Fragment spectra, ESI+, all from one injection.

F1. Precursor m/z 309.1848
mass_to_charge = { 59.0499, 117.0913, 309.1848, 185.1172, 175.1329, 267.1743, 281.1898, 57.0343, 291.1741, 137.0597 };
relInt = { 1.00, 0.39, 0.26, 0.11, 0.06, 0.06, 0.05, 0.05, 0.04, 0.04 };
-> Tentative composition C21H25O2+. Estimated probability 0.77. RT = 1731 s.
Peaks: 57.0343 C3H5O+; 59.0499 C3H7O+; 117.0913 C6H13O2+ loss of C15H12; 267.1743 C19H23O+ loss of C2H2O; 281.1898 C20H25O+ loss of CO; 309.1848 precursor

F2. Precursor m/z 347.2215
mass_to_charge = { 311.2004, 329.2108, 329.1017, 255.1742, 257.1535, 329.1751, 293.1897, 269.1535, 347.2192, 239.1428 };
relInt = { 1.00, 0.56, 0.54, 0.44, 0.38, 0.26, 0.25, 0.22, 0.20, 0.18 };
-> The ion is C21H31O4+. Estimated probability 1.00. RT = 1755 s.
Chance of each structure: Corticosterone, CC12CCC(=O)C=C1CCC1C2C(O)CC2(C)C(C(=O)CO)CCC12 as [M+H]+, p=0.10; Tetrahydrocortisone, CC12CCC(O)CC1CCC1C2C(=O)CC2(C)C1CCC2(O)C(=O)CO as [M+H-H2O]+, p=0.04; 6beta,11alpha-Dihydroxyprogesterone, CC(=O)C1CCC2C3CC(O)C4=CC(=O)CCC4(C)C3C(O)CC12C as [M+H]+, p=0.04; none of these, p=0.82
Peaks: 255.1742 C18H23O+ loss of C3H8O3; 257.1535 C17H21O2+ loss of C4H10O2; 269.1535 C18H21O2+ loss of C3H10O2; 293.1897 C21H25O+ loss of 3 H2O; 311.2004 C21H27O2+ loss of 2 H2O; 347.2192 precursor

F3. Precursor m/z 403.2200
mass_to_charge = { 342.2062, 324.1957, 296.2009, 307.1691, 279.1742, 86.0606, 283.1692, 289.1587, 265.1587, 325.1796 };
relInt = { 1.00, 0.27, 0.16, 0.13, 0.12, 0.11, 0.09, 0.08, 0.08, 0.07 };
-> Not annotated. RT = 1768 s

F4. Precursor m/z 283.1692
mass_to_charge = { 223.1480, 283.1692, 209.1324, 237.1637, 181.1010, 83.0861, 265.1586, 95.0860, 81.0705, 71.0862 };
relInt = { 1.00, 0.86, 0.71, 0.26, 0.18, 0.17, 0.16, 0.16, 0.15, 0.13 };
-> The ion is C19H23O2+. Estimated probability 0.99. RT = 1773 s.
Peaks: 71.0862 C5H11+; 81.0705 C6H9+; 83.0861 C6H11+; 95.0860 C7H11+ loss of C12H12O2; 181.1010 C14H13+ loss of C5H10O2; 209.1324 C16H17+ loss of C3H6O2; 223.1480 C17H19+ loss of C2H4O2; 237.1637 C18H21+ loss of CH2O2; 265.1586 C19H21O+ loss of H2O; 283.1692 precursor

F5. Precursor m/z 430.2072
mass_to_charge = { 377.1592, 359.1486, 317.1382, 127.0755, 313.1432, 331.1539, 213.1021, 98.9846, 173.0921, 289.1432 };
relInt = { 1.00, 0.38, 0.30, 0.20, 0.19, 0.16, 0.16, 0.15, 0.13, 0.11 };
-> Ion C20H32NO9+, likely [M+NH4]+ of C20H28O9; structure open. Estimated probability 0.99. RT = 1763 s.
Peaks: 127.0755 C7H11O2+; 289.1432 C17H21O4+ loss of C3H11NO5; 313.1432 C19H21O4+ loss of CH11NO5; 317.1382 C18H21O5+ loss of C2H11NO4; 331.1539 C19H23O5+ loss of CH9NO4; 359.1486 C20H23O6+ loss of H9NO3; 377.1592 C20H25O7+ loss of 2 H2O + NH3

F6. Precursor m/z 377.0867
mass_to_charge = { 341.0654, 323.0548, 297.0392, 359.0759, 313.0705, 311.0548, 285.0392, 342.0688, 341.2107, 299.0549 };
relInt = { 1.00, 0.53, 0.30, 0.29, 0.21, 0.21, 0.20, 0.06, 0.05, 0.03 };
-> Ion C18H17O9+, likely [M+H]+ of C18H16O9; structure open. Estimated probability 0.99. RT = 1774 s.
Chance of each structure for C18H16O9 [M+H]+: O=C1c2cc(O)cc(O)c2C(=O)c2c1cc(O)c(C(CO)C(O)CO)c2O (in silico), p=0.14; none of these, p=0.86
Peaks: 285.0392 C15H9O6+ loss of C3H8O3; 297.0392 C16H9O6+ loss of C2H8O3; 311.0548 C17H11O6+ loss of CH6O3; 313.0705 C17H13O6+ loss of CH2O2 + H2O; 323.0548 C18H11O6+ loss of 3 H2O; 341.0654 C18H13O7+ loss of 2 H2O; 359.0759 C18H15O8+ loss of H2O

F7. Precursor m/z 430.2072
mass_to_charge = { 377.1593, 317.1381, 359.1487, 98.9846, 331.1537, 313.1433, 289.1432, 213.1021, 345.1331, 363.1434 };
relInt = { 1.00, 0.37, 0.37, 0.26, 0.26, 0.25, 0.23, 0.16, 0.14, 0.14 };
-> Ion C20H32NO9+, likely [M+NH4]+ of C20H28O9; structure open. Estimated probability 0.99. RT = 1741 s.
Peaks: 289.1432 C17H21O4+ loss of C3H11NO5; 313.1433 C19H21O4+ loss of CH11NO5; 317.1381 C18H21O5+ loss of C2H11NO4; 331.1537 C19H23O5+ loss of CH9NO4; 345.1331 C19H21O6+ loss of CH11NO3; 359.1487 C20H23O6+ loss of H9NO3; 377.1593 C20H25O7+ loss of 2 H2O + NH3

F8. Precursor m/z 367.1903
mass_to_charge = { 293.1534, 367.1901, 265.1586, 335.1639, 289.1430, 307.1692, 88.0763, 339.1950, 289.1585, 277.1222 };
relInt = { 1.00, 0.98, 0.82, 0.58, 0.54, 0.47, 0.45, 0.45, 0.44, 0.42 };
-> The ion is C23H27O4+. Estimated probability 0.99. RT = 1764 s.
Peaks: 265.1586 C19H21O+ loss of C4H6O3; 277.1222 C19H17O2+ loss of C4H10O2; 289.1585 C21H21O+ loss of C2H6O3; 293.1534 C20H21O2+ loss of C3H6O2; 307.1692 C21H23O2+ loss of C2H4O2; 335.1639 C22H23O3+ loss of CH4O; 367.1901 precursor

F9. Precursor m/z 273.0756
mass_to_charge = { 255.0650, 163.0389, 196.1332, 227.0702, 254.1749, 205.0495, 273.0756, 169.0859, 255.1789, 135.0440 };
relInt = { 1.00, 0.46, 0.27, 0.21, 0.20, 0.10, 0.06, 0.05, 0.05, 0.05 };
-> Ion C15H13O5+, likely [M+H]+ of C15H12O5; structure open. Estimated probability 0.92. RT = 1755 s.
Chance of each structure for C15H12O5 [M+H]+: Isopestacin, Cc1cc(O)c2c(c1)C(c1c(O)cccc1O)OC2=O, p=0.19; Cc1cc(O)c2c(c1)C(=O)OC2c1c(O)cccc1O, p=0.15; 1,6,10-trihydroxy-8-methyl-6H-benzo[c][1]benzoxepin-11-one, Cc1cc(O)c2c(c1)C(O)Oc1cccc(O)c1C2=O, p=0.05; 2,3-bis(furan-2-ylmethylidene)-4-oxopentanoic acid, CC(=O)C(=Cc1ccco1)C(=Cc1ccco1)C(=O)O, p=0.03; none of these, p=0.58
Peaks: 135.0440 C8H7O2+ loss of C7H6O3; 163.0389 C9H7O3+ loss of C6H6O2; 205.0495 C11H9O4+ loss of C4H4O; 227.0702 C14H11O3+ loss of CH2O2; 255.0650 C15H11O4+ loss of H2O; 273.0756 precursor

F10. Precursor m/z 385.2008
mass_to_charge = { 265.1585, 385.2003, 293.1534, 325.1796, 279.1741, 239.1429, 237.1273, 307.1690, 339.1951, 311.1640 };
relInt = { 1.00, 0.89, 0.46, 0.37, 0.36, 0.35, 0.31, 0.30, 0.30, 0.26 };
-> The ion is C23H29O5+. Estimated probability 0.99. RT = 1766 s.
Peaks: 237.1273 C17H17O+ loss of C6H12O4; 239.1429 C17H19O+ loss of C6H10O4; 265.1585 C19H21O+ loss of C4H8O4; 279.1741 C20H23O+ loss of C3H6O4; 293.1534 C20H21O2+ loss of C3H8O3; 307.1690 C21H23O2+ loss of C2H6O3; 311.1640 C20H23O3+ loss of C3H6O2; 325.1796 C21H25O3+ loss of C2H4O2; 385.2003 precursor

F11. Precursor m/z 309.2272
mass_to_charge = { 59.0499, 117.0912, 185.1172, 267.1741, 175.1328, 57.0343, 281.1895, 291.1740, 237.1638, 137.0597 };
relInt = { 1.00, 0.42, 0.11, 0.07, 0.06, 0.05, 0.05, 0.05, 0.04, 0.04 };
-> Ion C15H33O6+, likely [M+H]+ of C15H32O6; structure open. Class: Organooxygen compounds. Estimated probability 0.94. RT = 1730 s.
Chance of each structure for C15H32O6 [M+H]+: PPG (5), CC(O)COC(C)COC(C)COC(C)COC(C)CO, p=0.30; CC(O)COCC(C)OC(C)COCC(C)OC(C)CO, p=0.04; CC(O)COC(C)COCC(C)OCC(C)OCC(C)O, p=0.04; none of these, p=0.62
Peaks: 57.0343 C3H5O+; 59.0499 C3H7O+; 117.0912 C6H13O2+ loss of C9H20O4; 137.0597 C8H9O2+ loss of C7H24O4; 175.1328 C9H19O3+ loss of C6H14O3

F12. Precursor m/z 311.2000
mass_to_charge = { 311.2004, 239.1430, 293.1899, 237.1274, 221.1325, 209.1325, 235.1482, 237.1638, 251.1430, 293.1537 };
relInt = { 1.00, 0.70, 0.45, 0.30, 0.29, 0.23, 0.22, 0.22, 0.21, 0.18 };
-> The ion is C21H27O2+. Estimated probability 0.99. RT = 1748 s.
Peaks: 209.1325 C16H17+ loss of C5H10O2; 221.1325 C17H17+ loss of C4H10O2; 235.1482 C18H19+ loss of C3H8O2; 237.1274 C17H17O+ loss of C4H10O; 237.1638 C18H21+ loss of C3H6O2; 239.1430 C17H19O+ loss of C4H8O; 251.1430 C18H19O+ loss of C3H8O; 293.1899 C21H25O+ loss of H2O; 311.2004 precursor

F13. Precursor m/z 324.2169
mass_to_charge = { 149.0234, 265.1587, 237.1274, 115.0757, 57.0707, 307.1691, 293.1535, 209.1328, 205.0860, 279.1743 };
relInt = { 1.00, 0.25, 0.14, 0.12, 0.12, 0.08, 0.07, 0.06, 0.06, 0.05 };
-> The ion is C18H30NO4+. Estimated probability 0.97. RT = 1765 s.
Peaks: 57.0707 C4H9+; 115.0757 C6H11O2+; 149.0234 C8H5O3+ loss of C10H25NO; 209.1328 C16H17+ loss of C2H13NO4

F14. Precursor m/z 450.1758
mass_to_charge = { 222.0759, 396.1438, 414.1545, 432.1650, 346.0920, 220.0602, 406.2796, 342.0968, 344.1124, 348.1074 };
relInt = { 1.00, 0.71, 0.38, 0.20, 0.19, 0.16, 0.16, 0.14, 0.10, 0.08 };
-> Ion C22H28NO9+, likely [M+H]+ of C22H27NO9; structure open. Estimated probability 0.82. RT = 1744 s.
Peaks: 220.0602 C11H10NO4+; 222.0759 C11H12NO4+; 342.0968 C15H18O9+•; 344.1124 C15H20O9+•; 346.0920 C17H16NO7+ loss of C5H12O2; 396.1438 C22H22NO6+ loss of 3 H2O; 414.1545 C22H24NO7+ loss of 2 H2O; 432.1650 C22H26NO8+ loss of H2O

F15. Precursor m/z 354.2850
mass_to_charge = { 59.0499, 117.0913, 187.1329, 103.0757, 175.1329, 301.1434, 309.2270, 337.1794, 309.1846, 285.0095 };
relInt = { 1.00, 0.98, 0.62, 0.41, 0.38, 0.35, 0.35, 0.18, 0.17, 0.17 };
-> Ion C17H40NO6+, likely [M+NH4]+ of C17H36O6; structure open. Estimated probability 0.93. RT = 1718 s.
Peaks: 59.0499 C3H7O+; 103.0757 C5H11O2+; 117.0913 C6H13O2+; 175.1329 C9H19O3+ loss of C8H21NO3; 187.1329 C10H19O3+ loss of C7H21NO3; 309.2270 C15H33O6+ loss of C2H7N

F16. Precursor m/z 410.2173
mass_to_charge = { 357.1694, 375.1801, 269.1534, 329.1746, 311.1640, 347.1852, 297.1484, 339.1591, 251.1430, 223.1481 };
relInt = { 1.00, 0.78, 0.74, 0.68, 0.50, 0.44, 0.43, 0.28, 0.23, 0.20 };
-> Ion C21H32NO7+, likely [M+NH4]+ of C21H28O7; structure open. Estimated probability 0.99. RT = 1762 s.
Peaks: 223.1481 C17H19+ loss of C4H13NO7; 251.1430 C18H19O+ loss of C3H13NO6; 269.1534 C18H21O2+ loss of C3H11NO5; 297.1484 C19H21O3+ loss of C2H11NO4; 311.1640 C20H23O3+ loss of CH9NO4; 329.1746 C20H25O4+ loss of CH7NO3; 339.1591 C21H23O4+ loss of H9NO3; 347.1852 C20H27O5+ loss of CH5NO2; 357.1694 C21H25O5+ loss of 2 H2O + NH3; 375.1801 C21H27O6+ loss of H2O + NH3

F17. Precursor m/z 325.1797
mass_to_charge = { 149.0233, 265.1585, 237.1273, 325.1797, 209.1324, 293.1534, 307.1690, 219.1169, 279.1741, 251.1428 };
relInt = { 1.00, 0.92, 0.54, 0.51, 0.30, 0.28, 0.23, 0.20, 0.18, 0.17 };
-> The ion is C21H25O3+. Estimated probability 0.99. RT = 1766 s.
Peaks: 149.0233 C8H5O3+ loss of C13H20; 209.1324 C16H17+ loss of C5H8O3; 219.1169 C17H15+ loss of C4H10O3; 237.1273 C17H17O+ loss of C4H8O2; 251.1428 C18H19O+ loss of C3H6O2; 265.1585 C19H21O+ loss of C2H4O2; 279.1741 C20H23O+ loss of CH2O2; 293.1534 C20H21O2+ loss of CH4O; 307.1690 C21H23O2+ loss of H2O; 325.1797 precursor

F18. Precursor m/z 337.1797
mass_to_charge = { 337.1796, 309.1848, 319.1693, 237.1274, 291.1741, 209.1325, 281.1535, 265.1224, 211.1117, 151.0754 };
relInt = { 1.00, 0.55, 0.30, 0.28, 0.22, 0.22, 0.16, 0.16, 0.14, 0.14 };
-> The ion is C22H25O3+. Estimated probability 0.99. RT = 1737 s.
Peaks: 151.0754 C9H11O2+ loss of C13H14O; 209.1325 C16H17+ loss of C6H8O3; 211.1117 C15H15O+ loss of C7H10O2; 237.1274 C17H17O+ loss of C5H8O2; 265.1224 C18H17O2+ loss of C4H8O; 281.1535 C19H21O2+ loss of C3H4O; 291.1741 C21H23O+ loss of CH2O2; 309.1848 C21H25O2+ loss of CO; 319.1693 C22H23O2+ loss of H2O; 337.1796 precursor

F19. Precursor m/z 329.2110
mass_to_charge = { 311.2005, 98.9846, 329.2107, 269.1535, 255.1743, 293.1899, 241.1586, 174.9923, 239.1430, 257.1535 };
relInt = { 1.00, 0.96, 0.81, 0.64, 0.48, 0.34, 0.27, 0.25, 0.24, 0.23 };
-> The ion is C21H29O3+. Estimated probability 1.00. RT = 1774 s.
Peaks: 239.1430 C17H19O+ loss of C4H10O2; 241.1586 C17H21O+ loss of C4H8O2; 255.1743 C18H23O+ loss of C3H6O2; 257.1535 C17H21O2+ loss of C4H8O; 269.1535 C18H21O2+ loss of C3H8O; 293.1899 C21H25O+ loss of 2 H2O; 311.2005 C21H27O2+ loss of H2O; 329.2107 precursor

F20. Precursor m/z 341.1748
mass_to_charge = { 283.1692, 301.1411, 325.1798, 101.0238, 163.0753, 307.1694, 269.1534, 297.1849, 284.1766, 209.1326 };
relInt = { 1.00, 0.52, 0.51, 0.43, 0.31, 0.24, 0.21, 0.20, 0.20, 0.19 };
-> The ion is C21H25O4+. Estimated probability 1.00. RT = 1733 s.
Chance of each structure for C21H24O4 [M+H]+: Bisphenol A diglycidyl ether, CC(C)(c1ccc(OCC2CO2)cc1)c1ccc(OCC2CO2)cc1, p=0.44; none of these, p=0.56
Peaks: 101.0238 C4H5O3+; 163.0753 C10H11O2+ loss of C11H14O2; 209.1326 C16H17+ loss of C5H8O4; 269.1534 C18H21O2+ loss of C3H4O2; 283.1692 C19H23O2+ loss of C2H2O2; 297.1849 C20H25O2+ loss of CO2

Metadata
Species: Aspergillus nidulans
Acquired on: Q Exactive
Preparation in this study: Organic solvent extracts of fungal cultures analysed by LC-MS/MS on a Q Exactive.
Run details: genotype: wild type; strain: FGSC A4; extract: organic solvent extract
Project: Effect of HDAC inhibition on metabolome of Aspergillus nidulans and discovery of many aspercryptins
